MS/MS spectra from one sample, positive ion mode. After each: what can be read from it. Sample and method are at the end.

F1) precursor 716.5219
m/z 194.155 ab 4
m/z 195.005 ab 8 id C5H8O6P+
m/z 239.242 ab 10
m/z 245.224 ab 4
m/z 263.239 ab 7
m/z 276.032 ab 4
m/z 282.245 ab 4
m/z 295.244 ab 4
m/z 306.280 ab 4 id C20H36NO+
m/z 313.271 ab 8
m/z 326.275 ab 4
m/z 327.082 ab 5
m/z 334.170 ab 6
m/z 337.285 ab 5 id C18H42O3P+
m/z 338.280 ab 5 id C17H41NO3P+
m/z 389.263 ab 4
m/z 401.268 ab 4
m/z 406.228 ab 4
m/z 415.220 ab 4
m/z 419.224 ab 6
m/z 453.209 ab 4
m/z 524.488 ab 5
m/z 545.286 ab 4
m/z 574.522 ab 4
m/z 575.500 ab 100 id C37H67O4+
m/z 576.507 ab 52
m/z 577.516 ab 10 id C37H69O4+
m/z 578.528 ab 5
m/z 579.356 ab 6
m/z 593.378 ab 6
m/z 603.534 ab 4
m/z 617.557 ab 4
m/z 658.444 ab 6 id C35H65NO8P+ loss of C4H10
m/z 713.491 ab 5
m/z 714.358 ab 4
m/z 714.444 ab 5
Assignment: Level 3: PE 34:2 | C39H74NO8P | [M+H]+. Elutes at 8.7 min.

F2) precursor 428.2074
m/z 167.996 ab 5
m/z 175.109 ab 4
m/z 191.144 ab 43
m/z 192.169 ab 3
m/z 205.157 ab 3
m/z 260.020 ab 50 id C13H10NOS2+
m/z 261.020 ab 6
m/z 261.228 ab 4
m/z 262.016 ab 5
m/z 316.083 ab 100 id C17H18NOS2+
m/z 316.136 ab 2
m/z 317.083 ab 12
m/z 318.077 ab 8
m/z 372.145 ab 48 id C21H26NOS2+ loss of C4H8
m/z 373.148 ab 9
m/z 374.141 ab 4
m/z 428.207 ab 71 id C25H34NOS2+ (precursor)
Assignment: Ion C25H34NOS2+, likely [M+H]+ of C25H33NOS2; structure open. Likely class: Benzothiazoles. Elutes at 9.4 min.

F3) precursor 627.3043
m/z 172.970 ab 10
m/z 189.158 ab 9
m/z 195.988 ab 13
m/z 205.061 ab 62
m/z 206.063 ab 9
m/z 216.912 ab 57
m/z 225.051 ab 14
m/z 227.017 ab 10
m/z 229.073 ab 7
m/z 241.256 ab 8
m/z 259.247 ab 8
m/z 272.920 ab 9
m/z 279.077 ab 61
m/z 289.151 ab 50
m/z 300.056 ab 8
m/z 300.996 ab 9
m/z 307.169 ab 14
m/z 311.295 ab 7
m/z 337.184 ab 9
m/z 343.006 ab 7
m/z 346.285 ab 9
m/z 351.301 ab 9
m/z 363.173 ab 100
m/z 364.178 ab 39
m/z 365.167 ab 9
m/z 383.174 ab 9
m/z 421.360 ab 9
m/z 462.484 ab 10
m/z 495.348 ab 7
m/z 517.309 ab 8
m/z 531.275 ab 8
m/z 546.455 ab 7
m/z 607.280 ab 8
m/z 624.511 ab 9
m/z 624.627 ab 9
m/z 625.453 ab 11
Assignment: No confident match or formula. Elutes at 9.9 min.

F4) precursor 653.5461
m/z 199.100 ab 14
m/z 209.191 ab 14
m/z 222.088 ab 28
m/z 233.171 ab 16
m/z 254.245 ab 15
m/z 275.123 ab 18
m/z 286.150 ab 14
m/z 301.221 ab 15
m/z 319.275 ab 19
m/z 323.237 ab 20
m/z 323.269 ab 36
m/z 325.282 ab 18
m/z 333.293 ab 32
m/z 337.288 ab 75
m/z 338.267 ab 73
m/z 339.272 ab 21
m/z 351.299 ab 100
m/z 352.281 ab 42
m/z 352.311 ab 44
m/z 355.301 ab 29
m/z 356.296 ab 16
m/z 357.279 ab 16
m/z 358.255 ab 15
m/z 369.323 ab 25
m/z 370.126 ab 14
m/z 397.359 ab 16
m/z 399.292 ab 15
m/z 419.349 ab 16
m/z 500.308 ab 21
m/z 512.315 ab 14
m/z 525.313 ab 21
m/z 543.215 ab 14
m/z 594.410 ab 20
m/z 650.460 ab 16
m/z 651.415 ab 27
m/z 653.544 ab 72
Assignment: Unknown. Elutes at 10.1 min.

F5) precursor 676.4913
m/z 175.146 ab 5
m/z 197.094 ab 5 id C7H18O4P+
m/z 207.221 ab 5
m/z 223.201 ab 7
m/z 239.242 ab 12
m/z 251.234 ab 4
m/z 266.256 ab 4
m/z 268.255 ab 7
m/z 297.238 ab 7
m/z 308.264 ab 5
m/z 313.272 ab 8 id C19H37O3+
m/z 319.256 ab 6
m/z 335.186 ab 4 id C19H27O5+
m/z 345.286 ab 8
m/z 349.282 ab 25
m/z 363.255 ab 5
m/z 363.296 ab 14
m/z 367.289 ab 10
m/z 377.304 ab 4 id C24H41O3+
m/z 381.314 ab 4
m/z 436.402 ab 4
m/z 461.812 ab 7
m/z 489.235 ab 6
m/z 520.329 ab 5
m/z 535.469 ab 100
m/z 536.475 ab 51
m/z 561.450 ab 11 id C35H61O5+
m/z 563.498 ab 4
m/z 565.366 ab 4
m/z 577.518 ab 6
m/z 614.475 ab 4
m/z 673.433 ab 5
m/z 673.531 ab 5
m/z 674.515 ab 8
m/z 674.568 ab 8
m/z 674.643 ab 5
Assignment: PE 31:1, C36H70NO8P, [M+H]+; phosphatidylethanolamine by its class-specific fragments. Only the total of carbons and double bonds is known. Elutes at 10.3 min.

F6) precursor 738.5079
m/z 173.043 ab 9 id C7H9O5+
m/z 208.098 ab 7 id C11H14NO3+
m/z 215.180 ab 6 id C16H23+
m/z 219.222 ab 7
m/z 225.143 ab 8
m/z 235.097 ab 9 id C13H15O4+
m/z 266.136 ab 7
m/z 295.114 ab 8
m/z 395.318 ab 7
m/z 399.199 ab 8
m/z 413.207 ab 10 id C21H34O6P+
m/z 415.200 ab 9
m/z 433.303 ab 8
m/z 439.288 ab 26
m/z 478.239 ab 9
m/z 497.834 ab 6
m/z 519.256 ab 7
m/z 575.497 ab 49
m/z 576.507 ab 26
m/z 583.466 ab 12
m/z 597.487 ab 100 id C39H65O4+
m/z 598.495 ab 16 id C35H69NO4P+
m/z 603.531 ab 6 id C39H71O4+
m/z 676.559 ab 8
m/z 681.554 ab 16
m/z 682.551 ab 12
m/z 694.549 ab 7
m/z 695.456 ab 28
m/z 699.445 ab 8
m/z 713.473 ab 10
m/z 734.457 ab 11
m/z 735.471 ab 22
m/z 735.529 ab 12
m/z 736.481 ab 21
m/z 736.534 ab 8
m/z 736.641 ab 6
Assignment: phosphatidylethanolamine; PE 36:5; C41H72NO8P; [M+H]+. Sum composition; the individual chains are not resolved. Elutes at 11.3 min.

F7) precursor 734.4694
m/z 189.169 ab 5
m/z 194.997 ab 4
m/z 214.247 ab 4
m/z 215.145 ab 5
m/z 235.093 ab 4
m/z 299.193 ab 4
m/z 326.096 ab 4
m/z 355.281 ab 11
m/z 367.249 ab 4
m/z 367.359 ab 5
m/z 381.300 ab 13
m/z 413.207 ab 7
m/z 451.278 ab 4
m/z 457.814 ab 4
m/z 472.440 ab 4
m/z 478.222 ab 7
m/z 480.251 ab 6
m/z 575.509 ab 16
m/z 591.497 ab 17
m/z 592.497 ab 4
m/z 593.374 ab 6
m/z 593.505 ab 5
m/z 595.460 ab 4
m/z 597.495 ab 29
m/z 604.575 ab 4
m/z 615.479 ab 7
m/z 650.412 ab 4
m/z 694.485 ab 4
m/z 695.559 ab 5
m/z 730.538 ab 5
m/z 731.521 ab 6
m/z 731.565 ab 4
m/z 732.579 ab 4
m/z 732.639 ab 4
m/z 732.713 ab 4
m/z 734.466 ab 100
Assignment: Not annotated. Elutes at 11.3 min.

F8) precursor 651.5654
m/z 234.970 ab 4
m/z 236.242 ab 7
m/z 237.220 ab 34 id C16H29O+
m/z 316.301 ab 4 id C22H38N+
m/z 331.274 ab 4 id C21H35N2O+
m/z 333.291 ab 46 id C21H37N2O+
m/z 334.296 ab 29 id C18H40NO4+
m/z 335.297 ab 8
m/z 349.280 ab 6
m/z 351.302 ab 100 id C21H39N2O2+
m/z 352.293 ab 58
m/z 353.287 ab 23
m/z 353.345 ab 5
m/z 354.289 ab 5
m/z 364.364 ab 8
m/z 365.361 ab 5
m/z 367.295 ab 14 id C21H39N2O3+
m/z 369.309 ab 75 id C21H41N2O3+
m/z 370.316 ab 26
m/z 371.325 ab 12 id C21H43N2O3+
m/z 385.302 ab 5
m/z 387.321 ab 17 id C21H43N2O4+
m/z 397.341 ab 17 id C23H45N2O3+
m/z 398.348 ab 6
m/z 413.336 ab 4 id C23H45N2O4+
m/z 457.397 ab 5
m/z 551.503 ab 6 id C35H67O4+
m/z 617.383 ab 4
m/z 635.590 ab 4
m/z 636.592 ab 5
m/z 648.558 ab 6
m/z 648.646 ab 7
m/z 649.430 ab 5
m/z 649.547 ab 7
m/z 649.647 ab 7
m/z 651.568 ab 24 id C39H75N2O5+ (precursor)
Assignment: Ion C39H75N2O5+, likely [M+H]+ of C39H74N2O5; structure open. Likely class: Carboxylic acids and derivatives. Elutes at 11.8 min.
Ranked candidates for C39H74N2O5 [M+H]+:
CCCCCCCCC=CCCCCCCCC(=O)OC(CCCCCCCCCCCCC)CC(=O)NC(CCCN)C(=O)O (in silico) (0.08)
CCCCCCCCC=CCCCCCCCC(=O)OC(CCCCCCCC)CCCCCCC(=O)NC(CCCN)C(=O)O (0.07)
something else (0.85)

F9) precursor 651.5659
m/z 219.171 ab 6 id C10H23N2O3+
m/z 219.213 ab 5
m/z 237.221 ab 20 id C16H29O+
m/z 238.226 ab 13
m/z 238.293 ab 7
m/z 305.294 ab 7 id C20H37N2+
m/z 306.301 ab 8
m/z 328.222 ab 6
m/z 333.289 ab 38 id C21H37N2O+
m/z 334.308 ab 20
m/z 349.281 ab 10
m/z 351.301 ab 100 id C21H39N2O2+
m/z 351.348 ab 6
m/z 352.287 ab 59 id C24H36N2+•
m/z 353.292 ab 15
m/z 355.280 ab 6
m/z 355.313 ab 6
m/z 359.310 ab 7
m/z 364.359 ab 22 id C24H46NO+
m/z 367.295 ab 15 id C21H39N2O3+
m/z 369.308 ab 65
m/z 369.390 ab 6
m/z 369.792 ab 5
m/z 370.309 ab 46
m/z 371.297 ab 6
m/z 378.292 ab 15
m/z 387.318 ab 27
m/z 396.317 ab 6
m/z 397.340 ab 31 id C23H45N2O3+
m/z 398.342 ab 9
m/z 496.467 ab 6
m/z 555.544 ab 5 id C34H71N2O3+ loss of C5H4O2
m/z 631.536 ab 6
m/z 649.549 ab 12
m/z 649.624 ab 9
m/z 651.563 ab 16 id C39H75N2O5+ (precursor)
Assignment: Ion C39H75N2O5+, likely [M+H]+ of C39H74N2O5; structure open. Likely class: Carboxylic acids and derivatives. Elutes at 11.8 min.
Ranked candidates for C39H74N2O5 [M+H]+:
CCCCCCCCC=CCCCCCCCC(=O)OC(CCCCCCCCCCCCC)CC(=O)NC(CCCN)C(=O)O (in silico) (0.08)
CCCCCCCCC=CCCCCCCCC(=O)OC(CCCCCCCC)CCCCCCC(=O)NC(CCCN)C(=O)O (0.07)
something else (0.85)

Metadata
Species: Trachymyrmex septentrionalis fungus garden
Acquired on: maXis
Study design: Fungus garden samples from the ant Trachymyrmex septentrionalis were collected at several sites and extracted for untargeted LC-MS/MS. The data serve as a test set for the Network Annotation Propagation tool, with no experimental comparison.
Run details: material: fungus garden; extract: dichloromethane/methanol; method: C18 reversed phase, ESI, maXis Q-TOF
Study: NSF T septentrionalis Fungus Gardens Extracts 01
